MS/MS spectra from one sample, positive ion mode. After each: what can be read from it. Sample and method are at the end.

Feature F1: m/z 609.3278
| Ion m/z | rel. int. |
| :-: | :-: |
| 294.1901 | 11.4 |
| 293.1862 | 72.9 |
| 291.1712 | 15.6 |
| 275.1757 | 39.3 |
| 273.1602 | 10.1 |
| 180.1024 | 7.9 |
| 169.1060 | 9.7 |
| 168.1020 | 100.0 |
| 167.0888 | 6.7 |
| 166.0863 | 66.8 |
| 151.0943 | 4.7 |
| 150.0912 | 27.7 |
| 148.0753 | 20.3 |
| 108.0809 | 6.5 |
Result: Composition C33H45N4O7+; not identified further. Likely class: Tetrapyrroles and derivatives. Estimated probability 0.96. Eluted at 304 s.
Fragment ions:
  108.0809 C7H10N+
  148.0753 C9H10NO+
  150.0912 C9H12NO+
  166.0863 C9H12NO2+
  168.1020 C9H14NO2+
  180.1024 C10H14NO2+
  273.1602 C16H21N2O2+
  275.1757 C16H23N2O2+
  291.1712 C16H23N2O3+
  293.1862 C16H25N2O3+

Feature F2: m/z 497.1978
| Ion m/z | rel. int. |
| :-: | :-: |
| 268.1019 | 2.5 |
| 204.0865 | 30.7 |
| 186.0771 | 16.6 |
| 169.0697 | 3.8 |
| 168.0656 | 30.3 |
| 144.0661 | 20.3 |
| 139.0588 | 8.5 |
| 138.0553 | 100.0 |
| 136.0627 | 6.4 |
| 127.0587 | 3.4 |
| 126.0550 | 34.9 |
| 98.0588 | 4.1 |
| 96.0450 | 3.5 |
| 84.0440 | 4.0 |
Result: C19H32N2O13, seen as [M+H]+. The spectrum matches (NAG)(NAM)-None, CC(=O)NC1C(OC2C(CO)OC(O)C(NC(C)=O)C2OC(C)C(=O)O)OC(CO)C(O)C1O (MSI level 2). Compound class: Organooxygen compounds. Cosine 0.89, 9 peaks. Eluted at 57 s.
Fragment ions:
  84.0440 C4H6NO+
  126.0550 C6H8NO2+
  138.0553 C7H8NO2+
  144.0661 C6H10NO3+
  168.0656 C8H10NO3+
  186.0771 C8H12NO4+
  204.0865 C8H14NO5+ HexNAc oxonium

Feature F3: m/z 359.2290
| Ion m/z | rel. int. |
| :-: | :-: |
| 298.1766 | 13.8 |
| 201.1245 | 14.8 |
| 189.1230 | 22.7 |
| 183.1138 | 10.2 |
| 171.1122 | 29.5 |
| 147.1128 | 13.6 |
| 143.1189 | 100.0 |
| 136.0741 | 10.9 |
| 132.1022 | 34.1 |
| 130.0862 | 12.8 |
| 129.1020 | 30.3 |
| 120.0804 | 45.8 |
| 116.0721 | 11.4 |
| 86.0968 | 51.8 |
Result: Likely formula C16H30N4O5 ([M+H]+, ion C16H31N4O5+). Likely class: Polypeptides. Estimated probability 0.94. Eluted at 218 s.
Fragment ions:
  86.0968 C5H12N+
  120.0804 C8H10N+
  129.1020 C6H13N2O+
  130.0862 C6H12NO2+
  132.1022 C6H14NO2+
  136.0741 C6H8N4+•
  143.1189 C7H15N2O+
  147.1128 C6H15N2O2+
  171.1122 C8H15N2O2+
  183.1138 C9H15N2O2+
  189.1230 C8H17N2O3+
  201.1245 C9H17N2O3+
  298.1766 C14H24N3O4+ (C2H7NO lost)

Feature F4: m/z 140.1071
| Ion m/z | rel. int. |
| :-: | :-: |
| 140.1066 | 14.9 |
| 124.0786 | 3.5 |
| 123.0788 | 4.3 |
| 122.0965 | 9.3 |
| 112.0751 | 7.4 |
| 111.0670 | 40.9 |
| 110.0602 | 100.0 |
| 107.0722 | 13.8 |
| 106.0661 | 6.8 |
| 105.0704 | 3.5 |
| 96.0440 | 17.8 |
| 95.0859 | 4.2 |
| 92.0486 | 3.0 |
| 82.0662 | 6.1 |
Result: Composition C8H14NO+; not identified further. Estimated probability 1.00. Eluted at 254 s.
Fragment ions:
  95.0859 C7H11+ (CH3NO lost)
  96.0440 C5H6NO+ (C3H8 lost)
  106.0661 C7H8N+ (CH6O lost)
  107.0722 C7H9N+•
  110.0602 C6H8NO+ (C2H6 lost)
  112.0751 C6H10NO+ (C2H4 lost)
  122.0965 C8H12N+ (H2O lost)
  140.1066 C8H14NO+ precursor

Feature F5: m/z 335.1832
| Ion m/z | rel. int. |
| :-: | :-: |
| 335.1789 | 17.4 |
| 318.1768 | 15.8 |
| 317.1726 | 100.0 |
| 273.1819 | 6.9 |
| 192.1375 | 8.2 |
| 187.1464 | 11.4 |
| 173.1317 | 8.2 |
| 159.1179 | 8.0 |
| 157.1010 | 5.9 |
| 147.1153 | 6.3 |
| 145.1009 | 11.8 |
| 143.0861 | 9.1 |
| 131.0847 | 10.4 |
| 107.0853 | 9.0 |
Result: Composition C17H28NaO5+; not identified further. Estimated probability 0.92. Eluted at 294 s.
Fragment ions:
  107.0853 C8H11+
  131.0847 C10H11+
  143.0861 C11H11+
  145.1009 C11H13+
  157.1010 C12H13+
  159.1179 C12H15+
  173.1317 C13H17+
  273.1819 C16H26NaO2+ (CH2O3 lost)
  317.1726 C17H26NaO4+ (H2O lost)

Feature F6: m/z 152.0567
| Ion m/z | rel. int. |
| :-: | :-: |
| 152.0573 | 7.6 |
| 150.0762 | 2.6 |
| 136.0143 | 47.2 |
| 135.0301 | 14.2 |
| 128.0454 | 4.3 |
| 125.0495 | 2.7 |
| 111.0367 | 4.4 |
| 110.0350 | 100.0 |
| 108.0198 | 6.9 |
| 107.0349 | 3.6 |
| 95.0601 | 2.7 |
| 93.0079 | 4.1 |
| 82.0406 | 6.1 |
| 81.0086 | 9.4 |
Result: Composition C5H6N5O+; not identified further. Likely class: Imidazopyrimidines. Estimated probability 1.00. Eluted at 51 s.
Fragment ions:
  81.0086 C3HN2O+ (C2H5N3 lost)
  82.0406 C3H4N3+ (C2H2N2O lost)
  93.0079 C4HN2O+ (CH5N3 lost)
  108.0198 C4H2N3O+ (CH4N2 lost)
  110.0350 C4H4N3O+ (CH2N2 lost)
  135.0301 C5H3N4O+ (NH3 lost)
  152.0573 C5H6N5O+ precursor

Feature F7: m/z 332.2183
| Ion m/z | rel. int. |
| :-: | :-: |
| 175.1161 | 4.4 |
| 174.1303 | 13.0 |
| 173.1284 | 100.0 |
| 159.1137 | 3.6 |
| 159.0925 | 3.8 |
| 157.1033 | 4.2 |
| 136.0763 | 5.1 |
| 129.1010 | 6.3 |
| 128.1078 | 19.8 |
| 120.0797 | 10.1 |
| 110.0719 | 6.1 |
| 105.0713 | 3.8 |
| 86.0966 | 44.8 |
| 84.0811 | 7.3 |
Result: Likely formula C15H29N3O5 ([M+H]+, ion C15H30N3O5+). Likely class: Carboxylic acids and derivatives. Estimated probability 0.94. Eluted at 226 s.
Fragment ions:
  84.0811 C5H10N+
  86.0966 C5H12N+
  110.0719 C5H8N3+
  128.1078 C7H14NO+
  136.0763 C8H10NO+
  173.1284 C8H17N2O2+
Chance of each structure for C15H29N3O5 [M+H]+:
  8% Ser-Leu-Leu, CC(C)CC(NC(=O)C(CC(C)C)NC(=O)C(N)CO)C(=O)O
  5% Ser-Leu-Ile, CCC(C)C(NC(=O)C(CC(C)C)NC(=O)C(N)CO)C(=O)O
  5% Ser-Ile-Ile, CCC(C)C(NC(=O)C(NC(=O)C(N)CO)C(C)CC)C(=O)O
  4% Ser-Ile-Leu, CCC(C)C(NC(=O)C(N)CO)C(=O)NC(CC(C)C)C(=O)O
  78% other

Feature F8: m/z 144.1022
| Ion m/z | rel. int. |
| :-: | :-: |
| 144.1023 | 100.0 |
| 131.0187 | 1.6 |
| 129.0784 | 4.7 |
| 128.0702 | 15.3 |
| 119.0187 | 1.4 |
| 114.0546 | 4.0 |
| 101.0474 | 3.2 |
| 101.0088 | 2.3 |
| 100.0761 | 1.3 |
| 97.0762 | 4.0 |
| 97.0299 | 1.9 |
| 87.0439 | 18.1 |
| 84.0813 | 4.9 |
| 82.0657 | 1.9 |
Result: Composition C7H14NO2+; not identified further. Estimated probability 0.95. Eluted at 36 s.
Fragment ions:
  82.0657 C5H8N+ (C2H6O2 lost)
  84.0813 C5H10N+ (C2H4O2 lost)
  87.0439 C4H7O2+ (C3H7N lost)
  100.0761 C5H10NO+ (C2H4O lost)
  114.0546 C5H8NO2+ (C2H6 lost)
  128.0702 C6H10NO2+ (CH4 lost)
  144.1023 C7H14NO2+ precursor

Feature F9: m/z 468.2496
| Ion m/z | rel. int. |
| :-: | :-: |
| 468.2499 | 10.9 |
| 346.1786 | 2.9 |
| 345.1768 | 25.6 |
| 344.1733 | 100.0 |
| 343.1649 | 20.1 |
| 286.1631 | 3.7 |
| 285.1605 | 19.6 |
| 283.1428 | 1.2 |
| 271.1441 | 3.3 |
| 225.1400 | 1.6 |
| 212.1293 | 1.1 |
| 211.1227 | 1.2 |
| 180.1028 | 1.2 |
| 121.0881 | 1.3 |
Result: Composition C26H34N3O5+; not identified further. May be an in-source fragment. Estimated probability 0.94. Eluted at 259 s.
Fragment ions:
  285.1605 C17H21N2O2+
  343.1649 C19H23N2O4+
  344.1733 C19H24N2O4+•
  468.2499 C26H34N3O5+ precursor

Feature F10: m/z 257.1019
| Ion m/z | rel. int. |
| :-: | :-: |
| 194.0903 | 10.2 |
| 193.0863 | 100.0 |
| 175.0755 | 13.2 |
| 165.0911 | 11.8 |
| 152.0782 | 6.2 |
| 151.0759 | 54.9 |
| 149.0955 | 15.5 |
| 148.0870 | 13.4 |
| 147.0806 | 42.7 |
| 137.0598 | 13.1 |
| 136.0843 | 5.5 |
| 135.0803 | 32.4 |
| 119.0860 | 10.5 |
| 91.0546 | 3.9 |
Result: Likely formula C12H16O6 ([M+H]+, ion C12H17O6+). Estimated probability 0.93. Eluted at 215 s.
Fragment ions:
  119.0860 C9H11+
  135.0803 C9H11O+
  137.0598 C8H9O2+
  147.0806 C10H11O+
  149.0955 C10H13O+
  151.0759 C9H11O2+
  165.0911 C10H13O2+ (C2H4O4 lost)
  175.0755 C11H11O2+ (CH6O4 lost)
  193.0863 C11H13O3+ (CH2O2 + H2O lost)
Chance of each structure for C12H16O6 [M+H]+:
  7% Paralactonic acid D, CC1C=C(CCC(=O)O)C(=O)OC1CCC(=O)O
  4% CC1(C)CC(=O)C(C(CC(=O)O)C(=O)O)=C(O)C1
  89% other

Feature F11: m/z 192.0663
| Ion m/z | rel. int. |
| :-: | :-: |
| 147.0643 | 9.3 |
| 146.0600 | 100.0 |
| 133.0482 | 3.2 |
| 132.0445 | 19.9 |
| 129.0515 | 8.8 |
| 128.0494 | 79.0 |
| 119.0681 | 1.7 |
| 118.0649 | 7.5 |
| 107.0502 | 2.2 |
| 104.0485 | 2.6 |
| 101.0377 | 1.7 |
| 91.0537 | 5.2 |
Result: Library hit: (2-oxo-2,3-dihydro-1H-indol-3-yl)acetic acid; C10H9NO3; [M+H]+; O=C1Nc2ccccc2C1CC(=O)O. Compound class: Indoles and derivatives. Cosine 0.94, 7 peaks. Eluted at 230 s.
Fragment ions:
  91.0537 C7H7+ benzyl/tropylium
  101.0377 C8H5+ (C2H5NO3 lost)
  104.0485 C7H6N+ (C3H4O3 lost)
  118.0649 C8H8N+ (C2H2O3 lost)
  128.0494 C9H6N+ (CH2O2 + H2O lost)
  132.0445 C8H6NO+ (*C1C(=O)Nc2ccccc21)
  146.0600 C9H8NO+ (CH2O2 lost)

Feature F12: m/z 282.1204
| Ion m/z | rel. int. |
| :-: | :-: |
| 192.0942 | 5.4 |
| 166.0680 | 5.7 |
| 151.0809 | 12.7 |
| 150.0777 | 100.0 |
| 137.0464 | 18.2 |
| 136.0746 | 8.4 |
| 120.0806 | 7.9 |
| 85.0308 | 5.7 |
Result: Composition C11H16N5O4+; not identified further. Likely class: Purine nucleosides. Estimated probability 1.00. Eluted at 90 s.
Fragment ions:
  120.0806 C8H10N+
  137.0464 C5H5N4O+
  150.0777 C6H8N5+

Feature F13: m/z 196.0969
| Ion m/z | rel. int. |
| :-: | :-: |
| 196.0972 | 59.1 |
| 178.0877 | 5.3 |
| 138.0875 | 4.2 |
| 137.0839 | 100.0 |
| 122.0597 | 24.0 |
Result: Likely formula C10H13NO3 ([M+H]+, ion C10H14NO3+). Estimated probability 0.92. Eluted at 211 s.
Fragment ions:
  122.0597 C7H8NO+ (C3H6O2 lost)
  137.0839 C8H11NO+•
  196.0972 C10H14NO3+ precursor
Chance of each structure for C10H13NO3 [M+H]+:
  12% 2-[(2-ethyl-6-methyl-3-pyridinyl)oxy]acetic acid, CCc1nc(C)ccc1OCC(=O)O
  5% fenacetinol, CCOc1ccc(NC(=O)CO)cc1
  83% other

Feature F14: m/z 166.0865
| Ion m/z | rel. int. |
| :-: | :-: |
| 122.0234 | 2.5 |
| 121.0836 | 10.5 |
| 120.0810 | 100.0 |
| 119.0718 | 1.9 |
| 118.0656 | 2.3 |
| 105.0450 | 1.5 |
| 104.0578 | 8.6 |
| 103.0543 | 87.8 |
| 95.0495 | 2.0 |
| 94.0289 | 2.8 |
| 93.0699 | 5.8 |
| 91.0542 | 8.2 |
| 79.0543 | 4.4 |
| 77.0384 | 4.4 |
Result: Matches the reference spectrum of Phenylalanine. Formula C9H11NO2, ion [M+H]+, structure NC(Cc1ccccc1)C(=O)O. (Carboxylic acids and derivatives). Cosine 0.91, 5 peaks. Eluted at 81 s.
Fragment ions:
  79.0543 C6H7+ (*c1ccccc1)
  91.0542 C7H7+ benzyl/tropylium
  93.0699 C7H9+ (*Cc1ccccc1)
  103.0543 C8H7+ (CH5NO2 lost)
  120.0810 C8H10N+ phenylalanine immonium

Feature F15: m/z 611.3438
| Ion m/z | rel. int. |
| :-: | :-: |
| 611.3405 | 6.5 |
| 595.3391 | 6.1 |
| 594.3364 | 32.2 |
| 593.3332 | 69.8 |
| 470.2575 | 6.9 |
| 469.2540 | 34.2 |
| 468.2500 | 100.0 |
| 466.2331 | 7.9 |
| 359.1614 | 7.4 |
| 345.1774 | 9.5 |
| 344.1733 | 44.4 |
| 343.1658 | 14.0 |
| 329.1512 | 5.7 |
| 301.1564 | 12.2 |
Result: Likely formula C33H46N4O7 ([M+H]+, ion C33H47N4O7+). Likely class: Tetrapyrroles and derivatives. Estimated probability 0.98. Eluted at 263 s.
Fragment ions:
  301.1564 C17H21N2O3+
  329.1512 C18H21N2O4+
  343.1658 C19H23N2O4+
  344.1733 C19H24N2O4+•
  359.1614 C19H23N2O5+
  466.2331 C26H32N3O5+
  468.2500 C26H34N3O5+
  593.3332 C33H45N4O6+ (H2O lost)
  611.3405 C33H47N4O7+ precursor
Chance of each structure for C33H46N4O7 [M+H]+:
  6% CCC1C(C=C2NC(Cc3[nH]c(CC4NC(=O)C(C(C)O)=C4C)c(C)c3CCC(=O)O)=C(CCC(=O)O)C2C)NC(=O)C1C
  6% CC=C1C(O)NC(Cc2[nH]c(C=c3[nH]c(=C(O)C4NC(=O)C(C)C4CC)c(C)c3CCC(=O)O)c(CCC(=O)O)c2C)C1C
  88% other

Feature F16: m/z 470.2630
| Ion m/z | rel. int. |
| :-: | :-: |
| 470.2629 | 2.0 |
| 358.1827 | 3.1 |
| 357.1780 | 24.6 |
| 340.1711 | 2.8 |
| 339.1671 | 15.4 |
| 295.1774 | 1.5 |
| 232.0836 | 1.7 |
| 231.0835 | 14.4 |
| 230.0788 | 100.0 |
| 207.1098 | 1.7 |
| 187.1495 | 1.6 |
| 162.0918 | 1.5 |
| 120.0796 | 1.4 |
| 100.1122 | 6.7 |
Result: Likely formula C24H37N3O5 ([M+Na]+, ion C24H37N3NaO5+). Likely class: Carboxylic acids and derivatives. Estimated probability 0.91. Eluted at 315 s.
Fragment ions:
  100.1122 C6H14N+
  230.0788 C11H13NNaO3+
  339.1671 C18H24N2NaO3+
  357.1780 C18H26N2NaO4+
  470.2629 C24H37N3NaO5+ precursor

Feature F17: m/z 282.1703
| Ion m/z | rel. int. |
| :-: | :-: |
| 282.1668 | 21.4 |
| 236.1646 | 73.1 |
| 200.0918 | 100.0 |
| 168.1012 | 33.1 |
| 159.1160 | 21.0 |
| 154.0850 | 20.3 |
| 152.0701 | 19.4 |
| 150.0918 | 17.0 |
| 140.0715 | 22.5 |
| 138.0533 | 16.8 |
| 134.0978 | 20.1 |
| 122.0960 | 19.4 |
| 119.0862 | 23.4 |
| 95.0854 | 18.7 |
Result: C15H23NO4, [M+H]+: Dainic Acid A or an isomer (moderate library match). CC(C)=CCC=C(C)C1CNC(C(=O)O)C1CC(=O)O. (Organic acids and derivatives / Carboxylic acids and derivatives). Eluted at 260 s.
Fragment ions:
  95.0854 C7H11+
  122.0960 C8H12N+
  140.0715 C7H10NO2+
  150.0918 C9H12NO+
  152.0701 C8H10NO2+
  159.1160 C12H15+
  168.1012 C9H14NO2+
  200.0918 C9H14NO4+ (C6H10 lost)
  236.1646 C14H22NO2+ (CH2O2 lost)
  282.1668 C15H24NO4+ precursor

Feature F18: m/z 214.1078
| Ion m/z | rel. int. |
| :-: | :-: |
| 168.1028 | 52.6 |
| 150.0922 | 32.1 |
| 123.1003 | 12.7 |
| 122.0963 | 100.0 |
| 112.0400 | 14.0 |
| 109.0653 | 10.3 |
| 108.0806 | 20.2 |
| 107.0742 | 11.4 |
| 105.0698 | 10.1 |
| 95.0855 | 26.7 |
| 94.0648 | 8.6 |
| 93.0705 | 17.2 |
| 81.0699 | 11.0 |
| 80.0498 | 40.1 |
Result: Level 3: C10H15NO4 | [M+H]+ | kainic acid or isomer | C=C(C)C1CNC(C(=O)O)C1CC(=O)O. (Organic acids and derivatives / Carboxylic acids and derivatives). Eluted at 87 s.
Fragment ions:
  80.0498 C5H6N+
  81.0699 C6H9+
  93.0705 C7H9+
  94.0648 C6H8N+
  95.0855 C7H11+
  105.0698 C8H9+
  108.0806 C7H10N+
  109.0653 C7H9O+
  112.0400 C5H6NO2+
  122.0963 C8H12N+ (C2H4O4 lost)
  150.0922 C9H12NO+ (CH2O2 + H2O lost)
  168.1028 C9H14NO2+ (CH2O2 lost)

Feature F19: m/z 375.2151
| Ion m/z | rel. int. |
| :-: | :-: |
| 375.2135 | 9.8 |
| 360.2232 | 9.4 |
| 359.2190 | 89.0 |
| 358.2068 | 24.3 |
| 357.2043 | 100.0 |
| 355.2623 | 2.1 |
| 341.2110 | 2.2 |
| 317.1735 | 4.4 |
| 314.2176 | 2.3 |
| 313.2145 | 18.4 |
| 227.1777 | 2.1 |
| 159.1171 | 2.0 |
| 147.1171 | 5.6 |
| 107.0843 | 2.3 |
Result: Likely formula C20H32O5 ([M+Na]+, ion C20H32NaO5+). Estimated probability 0.98. Eluted at 328 s.
Fragment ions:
  147.1171 C11H15+
  313.2145 C19H30NaO2+ (CH2O3 lost)
  357.2043 C20H30NaO4+ (H2O lost)
  375.2135 C20H32NaO5+ precursor
Chance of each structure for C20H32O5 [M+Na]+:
  33% Prostaglandin E2, CCCCCC(O)C=CC1C(O)CC(=O)C1CC=CCCCC(=O)O
  18% PGI2, CCCCCC(O)C=CC1C(O)CC2OC(=CCCCC(=O)O)CC21
  16% CC1(CC(=O)O)CCC2(O1)C(CO)=CCC1C(C)(C)C(O)CCC12C
  9% CC(C)C1C=C2C(O)CC3C(C)(C(=O)O)CCCC3(C)C2(O)C(O)C1
  4% Prostaglandin H2, CCCCCC(O)C=CC1C2CC(OO2)C1CC=CCCCC(=O)O
  20% other

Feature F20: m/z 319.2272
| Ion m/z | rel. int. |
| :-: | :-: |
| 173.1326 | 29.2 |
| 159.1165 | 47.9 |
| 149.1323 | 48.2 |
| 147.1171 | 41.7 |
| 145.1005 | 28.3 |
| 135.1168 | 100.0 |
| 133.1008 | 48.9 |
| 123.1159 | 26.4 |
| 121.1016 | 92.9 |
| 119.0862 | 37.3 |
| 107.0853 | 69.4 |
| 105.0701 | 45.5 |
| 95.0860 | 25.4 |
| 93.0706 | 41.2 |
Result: Composition C20H31O3+; not identified further. Estimated probability 1.00. Eluted at 297 s.
Fragment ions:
  93.0706 C7H9+
  95.0860 C7H11+
  105.0701 C8H9+
  107.0853 C8H11+
  119.0862 C9H11+
  121.1016 C9H13+
  123.1159 C9H15+
  133.1008 C10H13+
  135.1168 C10H15+
  145.1005 C11H13+
  147.1171 C11H15+
  149.1323 C11H17+
  159.1165 C12H15+
  173.1326 C13H17+

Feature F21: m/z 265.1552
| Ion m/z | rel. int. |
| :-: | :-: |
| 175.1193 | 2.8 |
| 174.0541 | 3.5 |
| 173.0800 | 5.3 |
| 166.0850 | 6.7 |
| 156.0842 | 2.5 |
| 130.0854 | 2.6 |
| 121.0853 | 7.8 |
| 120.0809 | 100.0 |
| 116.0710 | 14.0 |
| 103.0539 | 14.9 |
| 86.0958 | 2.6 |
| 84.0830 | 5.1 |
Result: Likely formula C14H20N2O3 ([M+H]+, ion C14H21N2O3+). Likely class: Carboxylic acids and derivatives. Estimated probability 0.98. Eluted at 208 s.
Fragment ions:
  103.0539 C8H7+
  116.0710 C5H10NO2+
  120.0809 C8H10N+

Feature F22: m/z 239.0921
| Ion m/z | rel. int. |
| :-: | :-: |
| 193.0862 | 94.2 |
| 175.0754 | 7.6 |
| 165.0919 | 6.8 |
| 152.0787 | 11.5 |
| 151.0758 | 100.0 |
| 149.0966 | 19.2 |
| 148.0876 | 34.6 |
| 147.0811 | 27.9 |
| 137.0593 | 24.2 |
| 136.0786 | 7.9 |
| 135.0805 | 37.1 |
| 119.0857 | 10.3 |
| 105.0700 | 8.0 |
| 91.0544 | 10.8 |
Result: Likely formula C12H14O5 ([M+H]+, ion C12H15O5+). Estimated probability 0.75. Eluted at 215 s.
Fragment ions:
  91.0544 C7H7+
  105.0700 C8H9+
  119.0857 C9H11+
  135.0805 C9H11O+
  137.0593 C8H9O2+
  147.0811 C10H11O+ (C2H4O4 lost)
  148.0876 C10H12O+•
  149.0966 C10H13O+ (C2H2O4 lost)
  151.0758 C9H11O2+ (C3H4O3 lost)
  165.0919 C10H13O2+ (C2H2O3 lost)
  175.0754 C11H11O2+ (CH2O2 + H2O lost)
  193.0862 C11H13O3+ (CH2O2 lost)

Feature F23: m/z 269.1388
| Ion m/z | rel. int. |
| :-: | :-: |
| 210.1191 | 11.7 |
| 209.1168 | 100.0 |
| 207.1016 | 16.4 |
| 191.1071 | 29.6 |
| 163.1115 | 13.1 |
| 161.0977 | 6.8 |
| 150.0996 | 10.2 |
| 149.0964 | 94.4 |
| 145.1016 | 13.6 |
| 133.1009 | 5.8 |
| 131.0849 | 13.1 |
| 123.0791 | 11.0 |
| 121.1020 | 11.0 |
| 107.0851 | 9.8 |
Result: Composition C14H21O5+; not identified further. Estimated probability 1.00. Eluted at 305 s.
Fragment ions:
  107.0851 C8H11+
  121.1020 C9H13+
  131.0849 C10H11+
  133.1009 C10H13+
  145.1016 C11H13+
  149.0964 C10H13O+
  163.1115 C11H15O+
  191.1071 C12H15O2+ (C2H6O3 lost)
  207.1016 C12H15O3+ (C2H6O2 lost)
  209.1168 C12H17O3+ (C2H4O2 lost)

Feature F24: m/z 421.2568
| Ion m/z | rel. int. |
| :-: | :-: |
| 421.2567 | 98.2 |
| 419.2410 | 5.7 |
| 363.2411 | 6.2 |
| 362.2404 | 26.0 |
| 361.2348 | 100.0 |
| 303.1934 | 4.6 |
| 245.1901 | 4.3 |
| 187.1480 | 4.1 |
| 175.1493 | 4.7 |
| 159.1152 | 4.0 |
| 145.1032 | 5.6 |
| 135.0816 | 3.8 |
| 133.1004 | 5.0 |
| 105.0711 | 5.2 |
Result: Composition C22H38NaO6+; not identified further. Estimated probability 0.97. Eluted at 289 s.
Fragment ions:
  133.1004 C10H13+
  187.1480 C14H19+
  245.1901 C17H25O+
  303.1934 C17H28NaO3+
  361.2348 C20H34NaO4+ (C2H4O2 lost)
  421.2567 C22H38NaO6+ precursor

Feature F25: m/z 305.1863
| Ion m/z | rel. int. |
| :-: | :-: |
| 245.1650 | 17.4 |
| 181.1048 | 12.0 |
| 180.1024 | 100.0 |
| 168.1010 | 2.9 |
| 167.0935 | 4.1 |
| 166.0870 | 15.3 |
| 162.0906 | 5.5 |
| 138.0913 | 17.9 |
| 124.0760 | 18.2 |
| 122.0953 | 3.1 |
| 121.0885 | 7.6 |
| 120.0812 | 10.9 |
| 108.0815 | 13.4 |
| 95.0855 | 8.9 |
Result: Composition C17H25N2O3+; not identified further. Estimated probability 0.98. Eluted at 262 s.
Fragment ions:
  95.0855 C7H11+
  108.0815 C7H10N+
  120.0812 C8H10N+
  124.0760 C7H10NO+
  138.0913 C8H12NO+
  162.0906 C10H12NO+
  166.0870 C9H12NO2+
  180.1024 C10H14NO2+
  245.1650 C15H21N2O+ (C2H4O2 lost)

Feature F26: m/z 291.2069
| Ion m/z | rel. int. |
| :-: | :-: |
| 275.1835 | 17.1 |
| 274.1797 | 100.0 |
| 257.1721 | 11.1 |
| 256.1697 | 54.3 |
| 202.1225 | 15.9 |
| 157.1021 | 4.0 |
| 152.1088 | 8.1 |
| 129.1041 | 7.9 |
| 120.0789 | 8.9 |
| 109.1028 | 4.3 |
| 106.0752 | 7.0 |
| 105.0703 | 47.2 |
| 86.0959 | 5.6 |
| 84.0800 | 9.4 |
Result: Best formula C17H26N2O2 as [M+H]+; not identified further. Eluted at 192 s.
Fragment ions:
  84.0800 C5H10N+
  86.0959 C5H12N+
  105.0703 C8H9+
  202.1225 C13H16NO+ (C4H11NO lost)
  256.1697 C17H22NO+ (H2O + NH3 lost)
  274.1797 C17H24NO2+ (NH3 lost)

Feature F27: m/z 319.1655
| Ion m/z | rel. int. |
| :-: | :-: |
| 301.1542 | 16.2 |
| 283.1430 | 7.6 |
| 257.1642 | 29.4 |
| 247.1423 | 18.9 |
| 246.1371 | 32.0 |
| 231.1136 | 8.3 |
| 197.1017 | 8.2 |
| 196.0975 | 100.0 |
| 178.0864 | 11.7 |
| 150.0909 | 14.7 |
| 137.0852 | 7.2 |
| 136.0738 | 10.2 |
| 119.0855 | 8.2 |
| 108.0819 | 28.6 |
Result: Likely formula C17H22N2O4 ([M+H]+, ion C17H23N2O4+). Estimated probability 0.85. Eluted at 250 s.
Fragment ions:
  119.0855 C9H11+
  150.0909 C9H12NO+
  178.0864 C10H12NO2+
  196.0975 C10H14NO3+
  231.1136 C13H15N2O2+ (C4H8O2 lost)
  246.1371 C14H18N2O2+•
  257.1642 C16H21N2O+ (CH2O3 lost)
  283.1430 C17H19N2O2+ (2 H2O lost)
  301.1542 C17H21N2O3+ (H2O lost)

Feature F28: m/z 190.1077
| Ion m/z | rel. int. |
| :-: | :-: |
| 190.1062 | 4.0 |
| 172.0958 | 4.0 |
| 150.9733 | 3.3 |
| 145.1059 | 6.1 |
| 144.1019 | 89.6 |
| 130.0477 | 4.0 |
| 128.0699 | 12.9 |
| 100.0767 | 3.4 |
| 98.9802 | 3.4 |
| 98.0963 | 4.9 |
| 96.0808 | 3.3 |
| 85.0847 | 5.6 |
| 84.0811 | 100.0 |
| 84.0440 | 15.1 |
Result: Composition C8H16NO4+; not identified further. Likely class: Carboxylic acids and derivatives. Estimated probability 1.00. Eluted at 40 s.
Fragment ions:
  84.0440 C4H6NO+
  84.0811 C5H10N+
  98.0963 C6H12N+ (C2H4O4 lost)
  128.0699 C6H10NO2+ (C2H6O2 lost)
  144.1019 C7H14NO2+ (CH2O2 lost)
  190.1062 C8H16NO4+ precursor

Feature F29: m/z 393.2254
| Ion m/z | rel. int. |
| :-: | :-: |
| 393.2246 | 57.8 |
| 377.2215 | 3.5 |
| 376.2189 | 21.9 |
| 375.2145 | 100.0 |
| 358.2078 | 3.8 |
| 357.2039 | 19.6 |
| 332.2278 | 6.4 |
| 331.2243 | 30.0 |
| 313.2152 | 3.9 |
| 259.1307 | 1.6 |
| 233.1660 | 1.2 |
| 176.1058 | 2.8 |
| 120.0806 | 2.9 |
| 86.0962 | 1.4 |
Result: Likely formula C20H34O6 ([M+Na]+, ion C20H34NaO6+). Estimated probability 0.96. Eluted at 258 s.
Fragment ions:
  331.2243 C19H32NaO3+ (CH2O3 lost)
  375.2145 C20H32NaO5+ (H2O lost)
  393.2246 C20H34NaO6+ precursor

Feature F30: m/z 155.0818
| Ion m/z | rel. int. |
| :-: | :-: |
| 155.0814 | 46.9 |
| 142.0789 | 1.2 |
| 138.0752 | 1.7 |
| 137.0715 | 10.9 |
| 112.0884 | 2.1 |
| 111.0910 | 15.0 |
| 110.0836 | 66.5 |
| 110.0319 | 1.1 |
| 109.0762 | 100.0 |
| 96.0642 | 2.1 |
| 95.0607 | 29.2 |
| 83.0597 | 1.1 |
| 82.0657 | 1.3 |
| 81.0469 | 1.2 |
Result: Composition C7H11N2O2+; not identified further. Estimated probability 1.00. Eluted at 37 s.
Fragment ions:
  95.0607 C5H7N2+ (C2H4O2 lost)
  109.0762 C6H9N2+ (CH2O2 lost)
  111.0910 C6H11N2+ (CO2 lost)
  137.0715 C7H9N2O+ (H2O lost)
  155.0814 C7H11N2O2+ precursor
Chance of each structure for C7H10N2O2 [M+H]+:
  9% 2-(3,5-dimethylimidazol-4-yl)acetic acid, Cc1ncn(C)c1CC(=O)O
  3% 2-(2,3-dimethylimidazol-4-yl)acetic acid, Cc1ncc(CC(=O)O)n1C
  88% other

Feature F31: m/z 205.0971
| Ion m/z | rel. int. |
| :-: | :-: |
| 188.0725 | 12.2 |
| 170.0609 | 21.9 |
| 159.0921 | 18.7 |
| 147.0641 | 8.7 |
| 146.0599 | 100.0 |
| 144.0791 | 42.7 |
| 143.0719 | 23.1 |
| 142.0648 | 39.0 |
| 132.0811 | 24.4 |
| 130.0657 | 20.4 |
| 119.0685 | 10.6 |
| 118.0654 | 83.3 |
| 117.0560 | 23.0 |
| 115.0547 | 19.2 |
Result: C11H12N2O2, seen as [M+H]+. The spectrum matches Tryptophan, NC(Cc1c[nH]c2ccccc12)C(=O)O (MSI level 2). Class: Organoheterocyclic compounds / Indoles and derivatives. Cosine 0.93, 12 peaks. Eluted at 153 s.
Fragment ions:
  115.0547 C9H7+ (C2H6N2O2 lost)
  118.0654 C8H8N+ (*c1c[nH]c2ccccc12)
  130.0657 C9H8N+ indolylmethyl (quinolinium)
  132.0811 C9H10N+ (*Cc1c[nH]c2ccccc12)
  142.0648 C10H8N+ (CH5NO2 lost)
  146.0599 C9H8NO+ (C2H5NO lost)
  159.0921 C10H11N2+ tryptophan immonium
  170.0609 C11H8NO+ (H2O + NH3 lost)

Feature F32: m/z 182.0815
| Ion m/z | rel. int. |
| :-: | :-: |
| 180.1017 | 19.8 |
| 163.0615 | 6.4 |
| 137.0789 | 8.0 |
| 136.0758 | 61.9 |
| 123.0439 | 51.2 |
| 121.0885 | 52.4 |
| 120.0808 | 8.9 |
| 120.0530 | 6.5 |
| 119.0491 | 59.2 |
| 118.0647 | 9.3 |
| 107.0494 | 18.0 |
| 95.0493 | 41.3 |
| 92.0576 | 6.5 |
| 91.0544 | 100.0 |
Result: [M+H]+ of C9H11NO3. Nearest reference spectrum Tyrosine, OC(=O)C(N)Cc1ccc(O)cc1; the fit is partial, so an isomer is as likely. Compound class: Carboxylic acids and derivatives. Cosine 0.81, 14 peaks. Eluted at 52 s.
Fragment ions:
  91.0544 C7H7+ (C2H5NO3 lost)
  95.0493 C6H7O+ (C3H5NO2 lost)
  107.0494 C7H7O+ (C2H5NO2 lost)
  118.0647 C8H8N+ (CH2O2 + H2O lost)
  119.0491 C8H7O+ (CH5NO2 lost)
  123.0439 C7H7O2+ (C2H5NO lost)
  136.0758 C8H10NO+ (CH2O2 lost)

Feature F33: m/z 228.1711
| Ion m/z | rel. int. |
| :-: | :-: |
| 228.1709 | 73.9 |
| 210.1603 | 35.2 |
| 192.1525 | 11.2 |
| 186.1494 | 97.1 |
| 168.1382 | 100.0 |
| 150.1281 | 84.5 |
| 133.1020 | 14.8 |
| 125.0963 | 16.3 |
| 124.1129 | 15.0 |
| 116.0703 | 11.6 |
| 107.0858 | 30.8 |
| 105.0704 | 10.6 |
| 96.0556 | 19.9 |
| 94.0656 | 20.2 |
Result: Tentative composition C11H22N3O2+. Estimated probability 0.80. Eluted at 187 s.
Fragment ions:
  94.0656 C6H8N+
  96.0556 C4H6N3+
  105.0704 C8H9+
  107.0858 C8H11+
  116.0703 C5H10NO2+
  124.1129 C8H14N+
  125.0963 C8H13O+
  133.1020 C10H13+ (CH9N3O2 lost)
  150.1281 C10H16N+ (CH6N2O2 lost)
  168.1382 C10H18NO+ (CH4N2O lost)
  186.1494 C10H20NO2+ (CH2N2 lost)
  210.1603 C11H20N3O+ (H2O lost)
  228.1709 C11H22N3O2+ precursor

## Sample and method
Sample origin: Kyphosus
MS platform: maXis
Material: gut digesta
Method: polar C18, ESI positive, DDA, maXis HD
Extract: 50% MeOH/H2O
Gut section: hindgut
Project: Fishgut Samples from Kona June 2019
